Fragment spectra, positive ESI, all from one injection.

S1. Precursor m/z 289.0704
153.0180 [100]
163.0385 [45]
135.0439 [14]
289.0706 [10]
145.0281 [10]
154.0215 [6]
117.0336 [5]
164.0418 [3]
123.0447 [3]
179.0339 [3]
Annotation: Neutral formula C15H12O6 ([M+H]+); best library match Eriodictyol, SMILES O=C1CC(c2ccc(O)c(O)c2)Oc2cc(O)cc(O)c21. Ambiguous: O=C1c2cc(O)cc(O)c2OCC1c1ccc(O)c(O)c1 fits too. Compound class: Flavonoids. Retention time: 267 s.
Peak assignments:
- 289.0706 C15H13O6+ (precursor)
- 179.0339 C9H7O4+ (C6H6O2 lost)
- 163.0385 C9H7O3+ (C6H6O3 lost)
- 153.0180 C7H5O4+ (C8H8O2 lost)
- 145.0281 C9H5O2+ (C6H8O4 lost)
- 135.0439 C8H7O2+ (C7H6O4 lost)
- 123.0447 C7H7O2+ (C8H6O4 lost)
- 117.0336 C8H5O+ (C7H8O5 lost)

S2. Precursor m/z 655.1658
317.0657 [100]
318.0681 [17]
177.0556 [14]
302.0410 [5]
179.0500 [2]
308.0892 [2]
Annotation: Composition C32H31O15+; not identified further. Class: Flavonoids. Retention time: 268 s.
Peak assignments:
- 317.0657 C16H13O7+
- 177.0556 C10H9O3+

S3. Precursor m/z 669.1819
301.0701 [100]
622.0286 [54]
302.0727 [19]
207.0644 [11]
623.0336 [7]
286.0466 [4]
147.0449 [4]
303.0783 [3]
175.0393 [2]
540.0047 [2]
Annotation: Ion C33H33O15+, likely [M+H]+ of C33H32O15; structure open. Class: Flavonoids. Retention time: 272 s.
Chance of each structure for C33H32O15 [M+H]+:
- COc1cc(-c2cc(=O)c3c(O)cc(OC4OC(COC(=O)C=Cc5cc(OC)c(O)c(OC)c5)C(O)C(O)C4O)cc3o2)ccc1O (in silico) 0.15
- COc1cc(C=CC(=O)OCC2OC(Oc3cc4oc(-c5ccc(O)cc5)cc(=O)c4c(O)c3OC)C(O)C(O)C2O)cc(OC)c1O 0.07
- not listed 0.78
Peak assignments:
- 301.0701 C16H13O6+
- 207.0644 C11H11O4+

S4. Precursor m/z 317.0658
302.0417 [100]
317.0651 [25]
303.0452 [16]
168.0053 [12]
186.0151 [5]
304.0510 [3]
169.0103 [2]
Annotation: Composition C16H13O7+; not identified further. Class: Flavonoids. Retention time: 278 s.
Peak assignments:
- 317.0651 C16H13O7+ (precursor)
- 302.0417 C15H10O7+•
- 168.0053 C7H4O5+•

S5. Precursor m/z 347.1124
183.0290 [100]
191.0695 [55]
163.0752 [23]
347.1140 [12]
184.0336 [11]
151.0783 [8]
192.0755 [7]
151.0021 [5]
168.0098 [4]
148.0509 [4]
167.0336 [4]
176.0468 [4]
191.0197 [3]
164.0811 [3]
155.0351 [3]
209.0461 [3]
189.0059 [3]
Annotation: Ion C18H19O7+, likely [M+H]+ of C18H18O7; structure open. Retention time: 307 s.
Peak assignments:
- 347.1140 C18H19O7+ (precursor)
- 191.0695 C11H11O3+ (C7H8O4 lost)
- 183.0290 C8H7O5+ (C10H12O2 lost)
- 163.0752 C10H11O2+ (C8H8O5 lost)

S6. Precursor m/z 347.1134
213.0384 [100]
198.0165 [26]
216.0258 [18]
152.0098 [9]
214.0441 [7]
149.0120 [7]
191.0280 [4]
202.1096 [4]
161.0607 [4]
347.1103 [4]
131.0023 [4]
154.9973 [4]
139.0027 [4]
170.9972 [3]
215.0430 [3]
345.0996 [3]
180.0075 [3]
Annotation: Ion C18H19O7+, likely [M+H]+ of C18H18O7; structure open. Retention time: 339 s.
Peak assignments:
- 347.1103 C18H19O7+ (precursor)
- 216.0258 C8H8O7+•
- 213.0384 C9H9O6+ (C9H10O lost)
- 198.0165 C8H6O6+•

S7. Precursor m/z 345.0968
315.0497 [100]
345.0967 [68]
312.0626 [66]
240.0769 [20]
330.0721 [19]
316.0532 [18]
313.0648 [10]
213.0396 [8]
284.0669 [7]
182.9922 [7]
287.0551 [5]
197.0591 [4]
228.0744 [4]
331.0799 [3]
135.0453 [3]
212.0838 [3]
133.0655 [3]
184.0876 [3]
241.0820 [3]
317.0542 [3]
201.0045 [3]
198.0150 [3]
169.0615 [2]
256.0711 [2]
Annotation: [M+H]+ of C18H16O7. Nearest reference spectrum Nevadensin, COc1ccc(-c2cc(=O)c3c(O)c(OC)c(O)c(OC)c3o2)cc1; the fit is partial, so an isomer is as likely. (Flavonoids). Retention time: 348 s.
Peak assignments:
- 345.0967 C18H17O7+ (precursor)
- 330.0721 C17H14O7+•
- 315.0497 C16H11O7+ (C2H6 lost)
- 312.0626 C17H12O6+•
- 287.0551 C15H11O6+ (C3H6O lost)
- 213.0396 C9H9O6+ (C9H8O lost)
- 197.0591 C13H9O2+ (C5H8O5 lost)
- 133.0655 C9H9O+

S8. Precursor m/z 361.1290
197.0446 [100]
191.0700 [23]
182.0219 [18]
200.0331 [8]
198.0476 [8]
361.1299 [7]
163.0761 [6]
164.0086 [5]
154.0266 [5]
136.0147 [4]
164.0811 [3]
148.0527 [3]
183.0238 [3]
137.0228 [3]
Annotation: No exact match. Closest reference: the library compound, COc1ccc(C=CC(=O)c2ccc(OC)cc2OC)c(OC)c1 ([M+H]+ 329.1384), shifted by +31.9898 (+O2). Likely C19H20O7, observed as [M+H]+. The scaffold is a hypothesis. Retention time: 353 s.
Peak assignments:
- 361.1299 C19H21O7+ (precursor)
- 197.0446 C9H9O5+ (C10H12O2 lost)
- 191.0700 C11H11O3+ (C8H10O4 lost)
- 182.0219 C8H6O5+•
- 163.0761 C10H11O2+ (C9H10O5 lost)
- 137.0228 C7H5O3+

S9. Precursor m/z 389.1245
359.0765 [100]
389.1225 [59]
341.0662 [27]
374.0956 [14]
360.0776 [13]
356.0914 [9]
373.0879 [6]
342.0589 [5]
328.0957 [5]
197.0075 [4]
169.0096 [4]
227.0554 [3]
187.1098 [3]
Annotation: [M+H]+, C20H20O8, COc1c(OC)c(OC)c(O)c2c(=O)cc(-c3ccc(OC)c(OC)c3)oc12, 5-Demethylnobiletin [level 2] A positional isomer or stereoisomer could give the same spectrum. (Phenylpropanoids and polyketides > Flavonoids). Retention time: 378 s.
Peak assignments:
- 389.1225 C20H21O8+ (precursor)
- 359.0765 C18H15O8+ (C2H6 lost)
- 341.0662 C18H13O7+ (C2H8O lost)
- 227.0554 C10H11O6+ (C10H10O2 lost)

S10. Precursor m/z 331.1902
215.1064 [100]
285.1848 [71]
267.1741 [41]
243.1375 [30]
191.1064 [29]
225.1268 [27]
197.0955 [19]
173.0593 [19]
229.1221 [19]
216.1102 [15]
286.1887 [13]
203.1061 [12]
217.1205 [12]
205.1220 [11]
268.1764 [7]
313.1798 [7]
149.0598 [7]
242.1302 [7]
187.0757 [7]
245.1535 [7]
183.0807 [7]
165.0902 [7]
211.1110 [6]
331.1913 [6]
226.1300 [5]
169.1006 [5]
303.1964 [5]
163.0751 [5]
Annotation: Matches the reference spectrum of carnosol. Formula C20H26O4, ion [M+H]+, structure C12CC3C(C)(C)CCCC3(C(=O)O1)c1c2cc(C(C)C)c(O)c1O. Stereochemistry is not determined. Belongs to Prenol lipids. Retention time: 398 s.
Peak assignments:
- 331.1913 C20H27O4+ (precursor)
- 313.1798 C20H25O3+ (H2O lost)
- 303.1964 C19H27O3+ (CO lost)
- 285.1848 C19H25O2+ (CH2O2 lost)
- 267.1741 C19H23O+ (CH2O2 + H2O lost)
- 245.1535 C16H21O2+ (C4H6O2 lost)
- 243.1375 C16H19O2+ (C4H8O2 lost)
- 229.1221 C15H17O2+ (C5H10O2 lost)
- 225.1268 C16H17O+ (C4H10O3 lost)
- 215.1064 C14H15O2+ (C6H12O2 lost)
- 211.1110 C15H15O+ (C5H12O3 lost)
- 205.1220 C13H17O2+ (C7H10O2 lost)
- 203.1061 C13H15O2+ (C7H12O2 lost)
- 197.0955 C14H13O+ (C6H14O3 lost)
- 191.1064 C12H15O2+ (C8H12O2 lost)
- 187.0757 C12H11O2+ (C8H16O2 lost)
- 183.0807 C13H11O+ (C7H16O3 lost)
- 173.0593 C11H9O2+ (C9H18O2 lost)
- 169.1006 C13H13+ (C7H14O4 lost)
- 165.0902 C10H13O2+ (C10H14O2 lost)
- 149.0598 C9H9O2+ (C11H18O2 lost)

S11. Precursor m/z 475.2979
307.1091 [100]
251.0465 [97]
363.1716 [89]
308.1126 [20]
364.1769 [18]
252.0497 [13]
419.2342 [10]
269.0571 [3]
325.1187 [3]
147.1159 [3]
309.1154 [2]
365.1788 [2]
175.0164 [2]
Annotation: Ion C28H44O4P+, likely [M+H]+ of C28H43O4P; structure open. Class: Organic phosphoric acids and derivatives. Retention time: 498 s.
Chance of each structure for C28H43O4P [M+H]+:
- bis(2,4-ditert-butylphenyl) hydrogen phosphate, CC(C)(C)c1ccc(OP(=O)(O)Oc2ccc(C(C)(C)C)cc2C(C)(C)C)c(C(C)(C)C)c1 0.30
- bis(2,6-ditert-butylphenyl) hydrogen phosphate, CC(C)(C)c1cccc(C(C)(C)C)c1OP(=O)(O)Oc1c(C(C)(C)C)cccc1C(C)(C)C 0.07
- CC(C)(C)CC(C)(C)c1ccc(OP(=O)(O)Oc2ccc(C(C)(C)CC(C)(C)C)cc2)cc1 0.04
- bis(3,5-ditert-butylphenyl) hydrogen phosphate, CC(C)(C)c1cc(OP(=O)(O)Oc2cc(C(C)(C)C)cc(C(C)(C)C)c2)cc(C(C)(C)C)c1 0.03
- not listed 0.56
Peak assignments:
- 419.2342 C24H36O4P+ (C4H8 lost)
- 363.1716 C20H28O4P+ (C8H16 lost)
- 307.1091 C16H20O4P+ (C12H24 lost)
- 251.0465 C12H12O4P+

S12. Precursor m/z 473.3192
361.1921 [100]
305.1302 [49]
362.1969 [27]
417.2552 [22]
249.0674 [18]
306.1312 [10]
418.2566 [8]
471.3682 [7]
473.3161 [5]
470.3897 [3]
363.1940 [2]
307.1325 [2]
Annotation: Ion C29H46O3P+, likely [M+H]+ of C29H45O3P; structure open. Class: Benzene and substituted derivatives. Retention time: 587 s.
Chance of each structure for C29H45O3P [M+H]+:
- CC(C)(C)c1ccc(OP(C)(=O)Oc2ccc(C(C)(C)C)cc2C(C)(C)C)c(C(C)(C)C)c1 0.25
- bis(2,4-ditert-butylphenyl) methyl phosphite, COP(Oc1ccc(C(C)(C)C)cc1C(C)(C)C)Oc1ccc(C(C)(C)C)cc1C(C)(C)C 0.14
- Cc1cc(C(C)(C)C)c(OP(O)Oc2ccc(C(C)(C)C)cc2C(C)(C)C)c(C(C)(C)C)c1 0.11
- not listed 0.50
Peak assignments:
- 473.3161 C29H46O3P+ (precursor)
- 417.2552 C25H38O3P+ (C4H8 lost)
- 361.1921 C21H30O3P+ (C8H16 lost)
- 305.1302 C17H22O3P+ (C12H24 lost)
- 249.0674 C13H14O3P+

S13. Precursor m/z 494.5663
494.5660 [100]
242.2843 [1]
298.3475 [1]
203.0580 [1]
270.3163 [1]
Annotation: Composition C34H72N+; not identified further. Class: Organonitrogen compounds. Retention time: 669 s.
Peak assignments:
- 494.5660 C34H72N+ (precursor)
- 298.3475 C20H44N+ (C14H28 lost)
- 270.3163 C18H40N+
- 242.2843 C16H36N+

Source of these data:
Source given for the study: food metagenome
MS platform: maXis
Preparation in this study: Standard ethanol extraction of liquid foods; C18 reversed-phase UHPLC on a Bruker maXis Impact, positive polarity data-dependent MS/MS.
This injection: extract: ethanol; method: C18 RP-UHPLC, positive mode, maXis Impact; material: beverage_nondairy_fermented_tea_flavored
Data set: GFOP - Food - Plate8 normalLQ
